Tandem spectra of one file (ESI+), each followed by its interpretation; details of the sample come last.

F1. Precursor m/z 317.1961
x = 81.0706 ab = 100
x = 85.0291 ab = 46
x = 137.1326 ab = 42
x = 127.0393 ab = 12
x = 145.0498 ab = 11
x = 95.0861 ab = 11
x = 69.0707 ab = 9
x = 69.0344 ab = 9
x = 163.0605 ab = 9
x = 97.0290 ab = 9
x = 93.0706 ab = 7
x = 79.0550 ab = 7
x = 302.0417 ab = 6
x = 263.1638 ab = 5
C16H29O6+; most likely C16H28O6 as [M+H]+. No structure assigned. Estimated probability 0.90. Collision energy 27.5.
Assigned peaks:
m/z 263.1638 C16H23O3+ (loss of 3 H2O)
m/z 163.0605 C6H11O5+
m/z 145.0498 C6H9O4+
m/z 137.1326 C10H17+
m/z 127.0393 C6H7O3+
m/z 97.0290 C5H5O2+
m/z 95.0861 C7H11+
m/z 93.0706 C7H9+
m/z 85.0291 C4H5O2+
m/z 81.0706 C6H9+
m/z 79.0550 C6H7+
m/z 69.0707 C5H9+
m/z 69.0344 C4H5O+

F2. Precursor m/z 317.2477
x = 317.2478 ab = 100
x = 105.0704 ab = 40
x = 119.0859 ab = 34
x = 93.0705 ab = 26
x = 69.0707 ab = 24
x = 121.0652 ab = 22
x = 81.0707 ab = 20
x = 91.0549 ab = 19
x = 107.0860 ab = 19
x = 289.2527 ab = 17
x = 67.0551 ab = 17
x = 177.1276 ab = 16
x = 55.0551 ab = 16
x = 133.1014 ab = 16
Ion formula C21H33O2+; adduct and structure open. Estimated probability 0.99. Collision energy 27.5.
Assigned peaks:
m/z 317.2478 C21H33O2+ precursor
m/z 289.2527 C20H33O+ (loss of CO)
m/z 177.1276 C12H17O+
m/z 133.1014 C10H13+
m/z 121.0652 C8H9O+
m/z 119.0859 C9H11+
m/z 107.0860 C8H11+
m/z 105.0704 C8H9+
m/z 93.0705 C7H9+
m/z 91.0549 C7H7+
m/z 81.0707 C6H9+
m/z 69.0707 C5H9+
m/z 67.0551 C5H7+
m/z 55.0551 C4H7+

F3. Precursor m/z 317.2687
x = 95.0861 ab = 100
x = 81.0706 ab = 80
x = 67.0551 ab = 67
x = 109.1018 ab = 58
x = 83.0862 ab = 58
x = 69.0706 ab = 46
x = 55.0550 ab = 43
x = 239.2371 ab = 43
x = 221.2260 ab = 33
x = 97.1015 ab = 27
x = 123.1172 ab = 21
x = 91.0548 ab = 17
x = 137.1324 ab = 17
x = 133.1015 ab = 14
C18H37O4+; most likely C18H36O4 as [M+H]+. No structure assigned. Class: Fatty Acyls. Estimated probability 0.97. Collision energy 27.5.
Structure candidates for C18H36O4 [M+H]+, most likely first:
2,4-dihydroxyhexadecyl acetate, CCCCCCCCCCCCC(O)CC(O)COC(C)=O, p=15%
something else, p=85%
Assigned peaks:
m/z 239.2371 C16H31O+ (loss of C2H6O3)
m/z 221.2260 C16H29+ (loss of C2H8O4)
m/z 137.1324 C10H17+
m/z 133.1015 C10H13+
m/z 123.1172 C9H15+
m/z 109.1018 C8H13+
m/z 97.1015 C7H13+
m/z 95.0861 C7H11+
m/z 91.0548 C7H7+
m/z 83.0862 C6H11+
m/z 81.0706 C6H9+
m/z 69.0706 C5H9+
m/z 67.0551 C5H7+
m/z 55.0550 C4H7+

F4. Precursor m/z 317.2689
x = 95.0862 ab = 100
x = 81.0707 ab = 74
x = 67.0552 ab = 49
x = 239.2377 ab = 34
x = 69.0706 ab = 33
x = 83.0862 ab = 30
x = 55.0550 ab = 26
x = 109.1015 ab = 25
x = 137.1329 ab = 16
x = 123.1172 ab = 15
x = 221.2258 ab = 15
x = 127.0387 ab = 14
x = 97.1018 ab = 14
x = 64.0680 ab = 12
C18H37O4+; most likely C18H36O4 as [M+H]+. No structure assigned. Class: Fatty Acyls. Estimated probability 0.96. Collision energy 27.5.
Structure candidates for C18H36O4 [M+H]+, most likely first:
2,4-dihydroxyhexadecyl acetate, CCCCCCCCCCCCC(O)CC(O)COC(C)=O, p=14%
something else, p=86%
Assigned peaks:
m/z 239.2377 C16H31O+ (loss of C2H6O3)
m/z 221.2258 C16H29+ (loss of C2H8O4)
m/z 137.1329 C10H17+
m/z 123.1172 C9H15+
m/z 109.1015 C8H13+
m/z 97.1018 C7H13+
m/z 95.0862 C7H11+
m/z 83.0862 C6H11+
m/z 81.0707 C6H9+
m/z 69.0706 C5H9+
m/z 67.0552 C5H7+
m/z 55.0550 C4H7+

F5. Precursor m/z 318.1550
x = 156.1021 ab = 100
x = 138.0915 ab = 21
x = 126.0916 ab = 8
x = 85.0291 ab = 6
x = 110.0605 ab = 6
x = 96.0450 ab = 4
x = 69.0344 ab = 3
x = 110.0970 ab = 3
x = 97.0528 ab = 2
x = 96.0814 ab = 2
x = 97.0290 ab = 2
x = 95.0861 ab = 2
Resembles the [M+H]+ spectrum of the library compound (COc1ccc(NCC(O)C(O)C(OC2OC(CO)C(O)C(O)C2O)C(O)CO)cc1, m/z 450.1970); the precursor differs by -C5H8O4. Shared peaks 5, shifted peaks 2. Likely C14H23NO7, observed as [M+H]+. The link is tentative. Collision energy 27.5.
Assigned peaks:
m/z 156.1021 C8H14NO2+
m/z 138.0915 C8H12NO+
m/z 97.0290 C5H5O2+
m/z 85.0291 C4H5O2+
m/z 69.0344 C4H5O+

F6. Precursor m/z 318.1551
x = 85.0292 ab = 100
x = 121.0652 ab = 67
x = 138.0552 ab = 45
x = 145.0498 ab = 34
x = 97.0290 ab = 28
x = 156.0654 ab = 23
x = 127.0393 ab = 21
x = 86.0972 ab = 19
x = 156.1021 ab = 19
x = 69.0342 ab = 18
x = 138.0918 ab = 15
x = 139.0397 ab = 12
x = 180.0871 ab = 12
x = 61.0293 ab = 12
Ion formula C14H24NO7+; adduct and structure open. Estimated probability 1.00. Collision energy 27.5.
Assigned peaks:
m/z 180.0871 C6H14NO5+
m/z 156.1021 C8H14NO2+
m/z 156.0654 C7H10NO3+
m/z 145.0498 C6H9O4+
m/z 139.0397 C7H7O3+
m/z 127.0393 C6H7O3+
m/z 121.0652 C8H9O+
m/z 97.0290 C5H5O2+
m/z 85.0292 C4H5O2+
m/z 69.0342 C4H5O+
m/z 61.0293 C2H5O2+

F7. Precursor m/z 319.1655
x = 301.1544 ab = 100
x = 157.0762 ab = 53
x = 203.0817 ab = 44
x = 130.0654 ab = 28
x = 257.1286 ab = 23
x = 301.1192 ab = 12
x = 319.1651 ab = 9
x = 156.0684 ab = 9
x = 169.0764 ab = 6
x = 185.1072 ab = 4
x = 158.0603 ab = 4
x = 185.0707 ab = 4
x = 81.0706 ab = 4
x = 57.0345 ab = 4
C17H23N2O4+; most likely C17H22N2O4 as [M+H]+. No structure assigned. Estimated probability 0.77. Collision energy 27.5.
Assigned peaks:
m/z 319.1651 C17H23N2O4+ precursor
m/z 301.1544 C17H21N2O3+ (loss of H2O)
m/z 257.1286 C15H17N2O2+ (loss of C2H6O2)
m/z 203.0817 C11H11N2O2+
m/z 185.1072 C12H13N2+
m/z 185.0707 C11H9N2O+
m/z 169.0764 C11H9N2+
m/z 158.0603 C10H8NO+
m/z 157.0762 C10H9N2+
m/z 130.0654 C9H8N+

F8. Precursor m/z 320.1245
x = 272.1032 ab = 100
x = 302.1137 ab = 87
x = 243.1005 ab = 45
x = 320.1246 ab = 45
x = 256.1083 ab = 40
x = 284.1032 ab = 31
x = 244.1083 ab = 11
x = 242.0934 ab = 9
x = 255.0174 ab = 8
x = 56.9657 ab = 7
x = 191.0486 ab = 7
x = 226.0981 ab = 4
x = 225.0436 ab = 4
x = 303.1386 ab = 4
C15H18N3O5+; most likely C15H17N3O5 as [M+H]+. No structure assigned. Estimated probability 0.90. Collision energy 27.5.
Assigned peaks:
m/z 320.1246 C15H18N3O5+ precursor
m/z 302.1137 C15H16N3O4+ (loss of H2O)
m/z 284.1032 C15H14N3O3+ (loss of 2 H2O)
m/z 272.1032 C14H14N3O3+ (loss of CH4O2)
m/z 256.1083 C14H14N3O2+ (loss of CH2O2 + H2O)
m/z 244.1083 C13H14N3O2+ (loss of C2H4O3)
m/z 243.1005 C13H13N3O2+•
m/z 242.0934 C13H12N3O2+ (loss of C2H6O3)
m/z 226.0981 C13H12N3O+ (loss of C2H6O4)

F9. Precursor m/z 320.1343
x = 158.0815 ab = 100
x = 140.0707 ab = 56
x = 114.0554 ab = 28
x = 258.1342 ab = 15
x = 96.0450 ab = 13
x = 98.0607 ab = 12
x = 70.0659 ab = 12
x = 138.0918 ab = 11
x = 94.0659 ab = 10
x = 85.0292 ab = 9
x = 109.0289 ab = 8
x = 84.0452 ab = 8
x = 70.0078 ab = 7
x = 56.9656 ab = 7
Ion formula C13H22NO8+; adduct and structure open. Estimated probability 1.00. Collision energy 27.5.
Assigned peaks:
m/z 258.1342 C12H20NO5+ (loss of CH2O3)
m/z 158.0815 C7H12NO3+
m/z 140.0707 C7H10NO2+
m/z 138.0918 C8H12NO+
m/z 114.0554 C5H8NO2+
m/z 109.0289 C6H5O2+
m/z 98.0607 C5H8NO+
m/z 96.0450 C5H6NO+
m/z 94.0659 C6H8N+
m/z 85.0292 C4H5O2+
m/z 84.0452 C4H6NO+
m/z 70.0659 C4H8N+

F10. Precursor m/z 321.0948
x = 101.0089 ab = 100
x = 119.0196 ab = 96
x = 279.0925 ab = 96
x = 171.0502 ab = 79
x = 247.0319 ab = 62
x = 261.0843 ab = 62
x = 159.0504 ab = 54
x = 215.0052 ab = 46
Unknown. Collision energy 27.5.

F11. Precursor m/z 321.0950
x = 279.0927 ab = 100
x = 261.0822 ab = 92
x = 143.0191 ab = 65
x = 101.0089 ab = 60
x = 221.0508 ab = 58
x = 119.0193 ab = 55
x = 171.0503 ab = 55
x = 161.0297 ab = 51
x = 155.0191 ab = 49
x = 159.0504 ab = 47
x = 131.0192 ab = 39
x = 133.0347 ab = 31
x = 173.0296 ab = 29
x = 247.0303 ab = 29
No annotation. Collision energy 27.5.

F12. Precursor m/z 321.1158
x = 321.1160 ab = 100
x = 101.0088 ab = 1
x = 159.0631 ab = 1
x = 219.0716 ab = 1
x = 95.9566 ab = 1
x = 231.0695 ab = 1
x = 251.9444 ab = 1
Unknown. Collision energy 27.5.

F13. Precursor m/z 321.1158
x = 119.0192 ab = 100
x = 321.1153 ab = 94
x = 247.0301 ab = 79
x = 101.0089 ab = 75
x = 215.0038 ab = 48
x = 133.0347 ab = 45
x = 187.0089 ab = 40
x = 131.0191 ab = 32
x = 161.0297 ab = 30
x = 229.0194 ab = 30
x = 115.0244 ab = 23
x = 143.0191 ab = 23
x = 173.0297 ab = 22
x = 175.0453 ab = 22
Not annotated. Collision energy 27.5.

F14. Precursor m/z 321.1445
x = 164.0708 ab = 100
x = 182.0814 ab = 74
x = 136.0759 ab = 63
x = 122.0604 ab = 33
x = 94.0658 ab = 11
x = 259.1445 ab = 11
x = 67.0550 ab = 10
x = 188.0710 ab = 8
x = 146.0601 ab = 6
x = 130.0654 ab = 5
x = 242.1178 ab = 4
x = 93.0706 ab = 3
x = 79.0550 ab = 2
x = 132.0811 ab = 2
Ion formula C16H21N2O5+; adduct and structure open. Estimated probability 0.98. Collision energy 27.5.
Assigned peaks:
m/z 259.1445 C15H19N2O2+ (loss of CH2O3)
m/z 188.0710 C11H10NO2+
m/z 182.0814 C9H12NO3+
m/z 164.0708 C9H10NO2+
m/z 146.0601 C9H8NO+
m/z 136.0759 C8H10NO+
m/z 130.0654 C9H8N+
m/z 122.0604 C7H8NO+
m/z 94.0658 C6H8N+
m/z 67.0550 C5H7+

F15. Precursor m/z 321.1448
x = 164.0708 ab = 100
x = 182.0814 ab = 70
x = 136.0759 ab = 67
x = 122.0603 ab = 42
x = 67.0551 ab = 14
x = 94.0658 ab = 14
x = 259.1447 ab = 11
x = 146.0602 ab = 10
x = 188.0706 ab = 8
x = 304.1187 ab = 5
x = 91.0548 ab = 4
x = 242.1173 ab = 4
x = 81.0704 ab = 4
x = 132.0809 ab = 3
Ion formula C16H21N2O5+; adduct and structure open. Estimated probability 0.98. Collision energy 27.5.
Assigned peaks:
m/z 304.1187 C16H18NO5+ (loss of NH3)
m/z 259.1447 C15H19N2O2+ (loss of CH2O3)
m/z 188.0706 C11H10NO2+
m/z 182.0814 C9H12NO3+
m/z 164.0708 C9H10NO2+
m/z 146.0602 C9H8NO+
m/z 136.0759 C8H10NO+
m/z 122.0603 C7H8NO+
m/z 94.0658 C6H8N+
m/z 91.0548 C7H7+
m/z 67.0551 C5H7+

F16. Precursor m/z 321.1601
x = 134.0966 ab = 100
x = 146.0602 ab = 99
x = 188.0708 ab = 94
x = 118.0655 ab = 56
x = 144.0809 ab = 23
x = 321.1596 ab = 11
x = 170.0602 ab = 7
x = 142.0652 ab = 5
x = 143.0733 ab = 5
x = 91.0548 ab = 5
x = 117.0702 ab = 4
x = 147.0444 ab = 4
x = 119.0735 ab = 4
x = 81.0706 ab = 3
Ion formula C20H21N2O2+; adduct and structure open. Estimated probability 0.99. Collision energy 27.5.
Assigned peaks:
m/z 321.1596 C20H21N2O2+ precursor
m/z 188.0708 C11H10NO2+
m/z 170.0602 C11H8NO+
m/z 146.0602 C9H8NO+
m/z 144.0809 C10H10N+
m/z 142.0652 C10H8N+
m/z 134.0966 C9H12N+
m/z 118.0655 C8H8N+
m/z 91.0548 C7H7+

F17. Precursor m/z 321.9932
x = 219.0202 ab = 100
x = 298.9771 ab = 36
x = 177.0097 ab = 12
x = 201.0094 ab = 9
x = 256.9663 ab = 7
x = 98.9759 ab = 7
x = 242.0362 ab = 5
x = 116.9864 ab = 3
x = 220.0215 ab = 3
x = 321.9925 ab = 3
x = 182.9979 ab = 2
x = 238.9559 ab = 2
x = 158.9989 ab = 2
No annotation. Collision energy 27.5.

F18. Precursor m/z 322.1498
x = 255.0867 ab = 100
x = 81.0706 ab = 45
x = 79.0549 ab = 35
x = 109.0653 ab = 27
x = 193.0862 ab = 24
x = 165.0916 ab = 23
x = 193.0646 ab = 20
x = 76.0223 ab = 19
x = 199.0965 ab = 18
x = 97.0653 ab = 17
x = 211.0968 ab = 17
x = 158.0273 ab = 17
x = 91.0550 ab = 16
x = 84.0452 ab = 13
C13H24NO8+; most likely C13H20O8 as [M+NH4]+. No structure assigned. Estimated probability 0.97. Collision energy 27.5.
Assigned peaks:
m/z 255.0867 C12H15O6+ (loss of CH9NO2)
m/z 211.0968 C11H15O4+
m/z 199.0965 C10H15O4+
m/z 193.0862 C11H13O3+
m/z 165.0916 C10H13O2+
m/z 109.0653 C7H9O+
m/z 97.0653 C6H9O+
m/z 91.0550 C7H7+
m/z 81.0706 C6H9+
m/z 79.0549 C6H7+

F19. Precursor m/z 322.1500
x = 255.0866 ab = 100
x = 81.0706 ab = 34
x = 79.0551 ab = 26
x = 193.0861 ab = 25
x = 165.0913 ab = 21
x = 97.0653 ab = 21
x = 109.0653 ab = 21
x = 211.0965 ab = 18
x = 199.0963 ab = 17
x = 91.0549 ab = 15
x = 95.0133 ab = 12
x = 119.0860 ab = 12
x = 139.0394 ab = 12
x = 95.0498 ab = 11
C13H24NO8+; most likely C13H20O8 as [M+NH4]+. No structure assigned. Estimated probability 0.99. Collision energy 27.5.
Assigned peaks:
m/z 255.0866 C12H15O6+ (loss of CH9NO2)
m/z 211.0965 C11H15O4+
m/z 199.0963 C10H15O4+
m/z 193.0861 C11H13O3+
m/z 165.0913 C10H13O2+
m/z 139.0394 C7H7O3+
m/z 119.0860 C9H11+
m/z 109.0653 C7H9O+
m/z 97.0653 C6H9O+
m/z 95.0498 C6H7O+
m/z 95.0133 C5H3O2+
m/z 91.0549 C7H7+
m/z 81.0706 C6H9+
m/z 79.0551 C6H7+

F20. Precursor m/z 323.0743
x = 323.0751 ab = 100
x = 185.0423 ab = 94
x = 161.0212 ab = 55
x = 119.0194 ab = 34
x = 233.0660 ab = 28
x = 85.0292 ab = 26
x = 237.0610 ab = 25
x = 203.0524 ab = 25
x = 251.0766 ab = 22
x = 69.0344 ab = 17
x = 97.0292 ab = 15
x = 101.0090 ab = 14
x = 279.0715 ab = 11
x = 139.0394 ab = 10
Ion formula C13H16NaO8+; adduct and structure open. Estimated probability 0.91. Collision energy 27.5.
Assigned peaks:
m/z 323.0751 C13H16NaO8+ precursor
m/z 251.0766 C9H15O8+ (loss of C4HNa)
m/z 237.0610 C8H13O8+ (loss of C5H3Na)
m/z 233.0660 C9H13O7+ (loss of C4H3NaO)
m/z 203.0524 C6H12NaO6+
m/z 185.0423 C6H10NaO5+
m/z 161.0212 C7H6NaO3+
m/z 139.0394 C7H7O3+
m/z 97.0292 C5H5O2+
m/z 85.0292 C4H5O2+
m/z 69.0344 C4H5O+

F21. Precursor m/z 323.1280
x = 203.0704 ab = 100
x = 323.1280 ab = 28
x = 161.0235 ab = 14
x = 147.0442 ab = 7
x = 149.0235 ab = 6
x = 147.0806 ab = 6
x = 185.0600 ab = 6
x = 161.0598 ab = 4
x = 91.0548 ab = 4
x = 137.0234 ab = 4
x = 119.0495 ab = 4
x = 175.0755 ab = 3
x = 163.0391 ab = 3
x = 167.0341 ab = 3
Isobavachromene, C20H18O4, [M+H]+, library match (level 2). SMILES C(=CC(=O)c1ccc2c(c1O)C=CC(C)(C)O2)c1ccc(O)cc1. Belongs to Phenylpropanoids and polyketides > Linear 1,3-diarylpropanoids. Collision energy 27.5.
Assigned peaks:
m/z 323.1280 C20H19O4+ precursor
m/z 203.0704 C12H11O3+
m/z 185.0600 C12H9O2+
m/z 175.0755 C11H11O2+
m/z 167.0341 C8H7O4+
m/z 163.0391 C9H7O3+
m/z 161.0598 C10H9O2+
m/z 161.0235 C9H5O3+
m/z 149.0235 C8H5O3+
m/z 147.0806 C10H11O+
m/z 147.0442 C9H7O2+ coumaroyl acylium
m/z 119.0495 C8H7O+
m/z 91.0548 C7H7+ benzyl/tropylium

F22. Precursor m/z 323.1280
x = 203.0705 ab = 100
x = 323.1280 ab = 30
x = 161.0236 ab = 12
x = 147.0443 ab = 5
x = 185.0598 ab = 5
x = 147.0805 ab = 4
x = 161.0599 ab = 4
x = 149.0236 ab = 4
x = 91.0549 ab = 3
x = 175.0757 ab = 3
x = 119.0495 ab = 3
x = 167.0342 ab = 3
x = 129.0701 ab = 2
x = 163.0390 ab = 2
[M+H]+ of Isobavachromene (C20H18O4); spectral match. CC1(C)C=Cc2c(ccc(C(=O)C=Cc3ccc(O)cc3)c2O)O1. Compound class: Phenylpropanoids and polyketides > Linear 1,3-diarylpropanoids. Collision energy 27.5.
Assigned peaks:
m/z 323.1280 C20H19O4+ precursor
m/z 203.0705 C12H11O3+
m/z 185.0598 C12H9O2+
m/z 175.0757 C11H11O2+
m/z 167.0342 C8H7O4+
m/z 163.0390 C9H7O3+
m/z 161.0599 C10H9O2+
m/z 161.0236 C9H5O3+
m/z 149.0236 C8H5O3+
m/z 147.0805 C10H11O+
m/z 147.0443 C9H7O2+ coumaroyl acylium
m/z 129.0701 C10H9+
m/z 119.0495 C8H7O+
m/z 91.0549 C7H7+ benzyl/tropylium

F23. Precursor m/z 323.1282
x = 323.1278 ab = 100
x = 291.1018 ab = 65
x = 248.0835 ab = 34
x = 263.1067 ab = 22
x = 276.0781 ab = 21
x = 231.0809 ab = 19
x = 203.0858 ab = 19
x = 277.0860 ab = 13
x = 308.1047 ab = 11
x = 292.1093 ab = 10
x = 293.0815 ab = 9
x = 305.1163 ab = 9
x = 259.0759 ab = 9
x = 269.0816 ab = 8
Ion formula C20H19O4+; adduct and structure open. Estimated probability 1.00. Collision energy 27.5.
Assigned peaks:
m/z 323.1278 C20H19O4+ precursor
m/z 308.1047 C19H16O4+•
m/z 293.0815 C18H13O4+ (loss of C2H6)
m/z 292.1093 C19H16O3+•
m/z 291.1018 C19H15O3+ (loss of CH4O)
m/z 277.0860 C18H13O3+ (loss of C2H6O)
m/z 276.0781 C18H12O3+•
m/z 269.0816 C16H13O4+ (loss of C4H6)
m/z 263.1067 C18H15O2+ (loss of C2H4O2)
m/z 259.0759 C18H11O2+ (loss of C2H8O2)
m/z 248.0835 C17H12O2+•
m/z 231.0809 C17H11O+ (loss of C3H8O3)
m/z 203.0858 C16H11+

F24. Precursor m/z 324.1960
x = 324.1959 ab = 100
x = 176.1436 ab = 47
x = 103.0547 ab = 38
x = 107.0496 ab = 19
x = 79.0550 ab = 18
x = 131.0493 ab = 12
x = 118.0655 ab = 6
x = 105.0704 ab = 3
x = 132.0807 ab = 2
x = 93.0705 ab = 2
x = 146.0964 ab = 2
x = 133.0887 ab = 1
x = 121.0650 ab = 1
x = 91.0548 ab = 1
Ion formula C21H26NO2+; adduct and structure open. Estimated probability 0.99. Collision energy 27.5.
Assigned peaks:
m/z 324.1959 C21H26NO2+ precursor
m/z 176.1436 C12H18N+
m/z 132.0807 C9H10N+
m/z 131.0493 C9H7O+
m/z 118.0655 C8H8N+
m/z 107.0496 C7H7O+
m/z 105.0704 C8H9+
m/z 103.0547 C8H7+
m/z 79.0550 C6H7+

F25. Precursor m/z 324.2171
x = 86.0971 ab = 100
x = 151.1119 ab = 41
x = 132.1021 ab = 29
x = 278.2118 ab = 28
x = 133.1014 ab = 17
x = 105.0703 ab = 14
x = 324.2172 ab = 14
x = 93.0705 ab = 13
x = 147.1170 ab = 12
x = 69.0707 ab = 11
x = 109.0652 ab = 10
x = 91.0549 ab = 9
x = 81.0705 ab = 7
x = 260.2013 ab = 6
[M+H]+ of JA-L-Ile (C18H29NO4); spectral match. CCC=CCC1C(=O)CCC1CC(=O)NC(C(=O)O)C(C)CC Regioisomers cannot be ruled out by MS2. Belongs to Organic acids and derivatives > Carboxylic acids and derivatives. Collision energy 27.5.
Assigned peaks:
m/z 324.2172 C18H30NO4+ precursor
m/z 278.2118 C17H28NO2+ (loss of CH2O2)
m/z 260.2013 C17H26NO+ (loss of CH2O2 + H2O)
m/z 151.1119 C10H15O+
m/z 147.1170 C11H15+
m/z 133.1014 C10H13+
m/z 132.1021 C6H14NO2+
m/z 109.0652 C7H9O+
m/z 105.0703 C8H9+
m/z 93.0705 C7H9+
m/z 91.0549 C7H7+
m/z 86.0971 C5H12N+
m/z 81.0705 C6H9+
m/z 69.0707 C5H9+

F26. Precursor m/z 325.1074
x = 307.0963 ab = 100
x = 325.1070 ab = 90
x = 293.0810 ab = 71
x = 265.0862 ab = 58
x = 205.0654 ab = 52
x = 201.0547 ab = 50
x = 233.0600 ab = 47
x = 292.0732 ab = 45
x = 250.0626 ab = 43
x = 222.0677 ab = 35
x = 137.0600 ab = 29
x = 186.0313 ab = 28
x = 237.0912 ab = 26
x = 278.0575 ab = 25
Ion formula C19H17O5+; adduct and structure open. Estimated probability 1.00. Collision energy 27.5.
Assigned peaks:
m/z 325.1070 C19H17O5+ precursor
m/z 307.0963 C19H15O4+ (loss of H2O)
m/z 293.0810 C18H13O4+ (loss of CH4O)
m/z 292.0732 C18H12O4+•
m/z 278.0575 C17H10O4+•
m/z 265.0862 C17H13O3+ (loss of C2H4O2)
m/z 250.0626 C16H10O3+•
m/z 237.0912 C16H13O2+ (loss of C3H4O3)
m/z 233.0600 C16H9O2+ (loss of C3H8O3)
m/z 222.0677 C15H10O2+•
m/z 205.0654 C15H9O+
m/z 201.0547 C12H9O3+
m/z 186.0313 C11H6O3+•
m/z 137.0600 C8H9O2+

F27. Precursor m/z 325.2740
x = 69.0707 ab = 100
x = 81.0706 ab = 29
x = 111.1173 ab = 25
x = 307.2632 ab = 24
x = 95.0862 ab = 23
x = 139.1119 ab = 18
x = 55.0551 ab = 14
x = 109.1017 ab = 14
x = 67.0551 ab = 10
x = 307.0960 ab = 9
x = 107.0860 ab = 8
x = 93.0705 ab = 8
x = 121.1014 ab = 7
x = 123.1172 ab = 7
Ion formula C20H37O3+; adduct and structure open. Estimated probability 0.99. Collision energy 27.5.
Assigned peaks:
m/z 307.2632 C20H35O2+ (loss of H2O)
m/z 139.1119 C9H15O+
m/z 123.1172 C9H15+
m/z 121.1014 C9H13+
m/z 111.1173 C8H15+
m/z 109.1017 C8H13+
m/z 107.0860 C8H11+
m/z 95.0862 C7H11+
m/z 93.0705 C7H9+
m/z 81.0706 C6H9+
m/z 69.0707 C5H9+
m/z 67.0551 C5H7+
m/z 55.0551 C4H7+

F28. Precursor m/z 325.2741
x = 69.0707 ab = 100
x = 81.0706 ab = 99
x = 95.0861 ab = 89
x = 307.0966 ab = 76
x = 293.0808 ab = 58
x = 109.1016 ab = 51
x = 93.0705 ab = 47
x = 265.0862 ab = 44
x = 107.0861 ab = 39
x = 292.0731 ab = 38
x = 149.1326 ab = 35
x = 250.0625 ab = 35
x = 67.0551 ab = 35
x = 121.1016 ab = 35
Ion formula C20H37O3+; adduct and structure open. Estimated probability 0.97. Collision energy 27.5.
Assigned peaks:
m/z 149.1326 C11H17+
m/z 121.1016 C9H13+
m/z 109.1016 C8H13+
m/z 107.0861 C8H11+
m/z 95.0861 C7H11+
m/z 93.0705 C7H9+
m/z 81.0706 C6H9+
m/z 69.0707 C5H9+
m/z 67.0551 C5H7+

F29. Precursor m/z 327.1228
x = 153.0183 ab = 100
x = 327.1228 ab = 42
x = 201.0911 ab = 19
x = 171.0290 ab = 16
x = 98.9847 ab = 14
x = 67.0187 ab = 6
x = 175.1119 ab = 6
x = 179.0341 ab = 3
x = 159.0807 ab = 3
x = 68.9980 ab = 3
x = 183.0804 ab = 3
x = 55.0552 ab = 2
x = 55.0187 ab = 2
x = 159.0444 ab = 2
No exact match. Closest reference: Pinocembrin, O=C1CC(c2ccccc2)Oc2cc(O)cc(O)c21 ([M+H]+ 257.0808), shifted by +70.0419 (+C4H6O). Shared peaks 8, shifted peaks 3. That gives C19H18O5 ([M+H]+). The formula is firmer than the structure. Collision energy 27.5.
Assigned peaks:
m/z 327.1228 C19H19O5+ precursor
m/z 201.0911 C13H13O2+
m/z 179.0341 C9H7O4+
m/z 171.0290 C7H7O5+
m/z 153.0183 C7H5O4+
m/z 68.9980 C3HO2+
m/z 67.0187 C4H3O+

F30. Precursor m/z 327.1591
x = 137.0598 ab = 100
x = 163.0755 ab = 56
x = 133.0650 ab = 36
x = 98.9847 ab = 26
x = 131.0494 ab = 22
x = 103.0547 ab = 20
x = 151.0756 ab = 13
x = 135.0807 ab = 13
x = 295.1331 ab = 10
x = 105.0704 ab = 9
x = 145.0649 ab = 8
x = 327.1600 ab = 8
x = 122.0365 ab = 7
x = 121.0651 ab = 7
Ion formula C20H23O4+; adduct and structure open. Estimated probability 1.00. Collision energy 27.5.
Structure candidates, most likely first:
Secoisolariciresinol, COc1cc(CC(CO)C(CO)Cc2ccc(O)c(OC)c2)ccc1O as [M+H-2H2O]+, p=30%
COc1ccc2c(c1)CC(C1COc3ccc(OC)cc3C1)CO2 as [M+H]+, p=3%
something else, p=67%
Assigned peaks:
m/z 327.1600 C20H23O4+ precursor
m/z 295.1331 C19H19O3+ (loss of CH4O)
m/z 163.0755 C10H11O2+
m/z 151.0756 C9H11O2+
m/z 145.0649 C10H9O+
m/z 137.0598 C8H9O2+
m/z 135.0807 C9H11O+
m/z 133.0650 C9H9O+
m/z 131.0494 C9H7O+
m/z 121.0651 C8H9O+
m/z 105.0704 C8H9+
m/z 103.0547 C8H7+

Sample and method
Study organism: Rhynchosia volubilis
Mass spectrometer: Q Exactive
Title: Reference metabolome of Rhynchosia volubilis, several tissues, redundant spectra removed
